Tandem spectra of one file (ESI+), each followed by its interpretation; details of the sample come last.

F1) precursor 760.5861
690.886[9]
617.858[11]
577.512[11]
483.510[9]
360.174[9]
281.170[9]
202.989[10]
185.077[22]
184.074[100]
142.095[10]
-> PC 34:1, C42H82NO8P, [M+H]+; phosphatidylcholine by its class-specific fragments. RT 12.0 min.
Peaks: 483.510 C32H67O2+

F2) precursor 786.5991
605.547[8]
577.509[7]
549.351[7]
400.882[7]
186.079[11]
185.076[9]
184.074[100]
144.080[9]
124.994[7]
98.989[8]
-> [M+H]+ of PC 36:2, C44H84NO8P (rule-based lipid annotation). RT 12.4 min.
Peaks: 605.547 C39H73O4+ | 549.351 C28H54O8P+ | 144.080 C10H10N+

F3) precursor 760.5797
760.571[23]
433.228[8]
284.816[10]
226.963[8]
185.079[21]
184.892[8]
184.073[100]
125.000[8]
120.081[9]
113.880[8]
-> Lipid: PC 34:1 (C42H82NO8P, [M+H]+). RT 12.6 min.
Peaks: 184.073 C5H15NO4P+ | 125.000 C2H6O4P+ | 120.081 C8H10N+

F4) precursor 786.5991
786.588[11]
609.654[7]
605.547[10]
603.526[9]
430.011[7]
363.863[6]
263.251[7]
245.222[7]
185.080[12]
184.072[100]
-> Level 3: PC 36:2 | C44H84NO8P | [M+H]+. Only the total of carbons and double bonds is known. RT 12.6 min.
Peaks: 609.654 C41H85O2+ | 605.547 C39H73O4+ | 185.080 C9H13O4+ | 184.072 C5H15NO4P+

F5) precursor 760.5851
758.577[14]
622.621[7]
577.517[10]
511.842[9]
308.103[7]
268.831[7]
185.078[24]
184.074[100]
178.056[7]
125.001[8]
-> Level 3: PC 34:1 | C42H82NO8P | [M+H]+. Sum composition; the individual chains are not resolved. RT 13.0 min.
Peaks: 577.517 C37H69O4+ | 308.103 C15H19NO4P+ | 125.001 C2H6O4P+

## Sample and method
Organism: Homo sapiens
MS platform: maXis
Study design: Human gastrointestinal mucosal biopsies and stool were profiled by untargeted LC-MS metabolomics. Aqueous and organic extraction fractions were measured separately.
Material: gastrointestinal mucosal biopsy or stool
Method: aqueous extract, maXis
Dataset: Human dataset
Keywords: Human, Gastrointestinal tract
Accession: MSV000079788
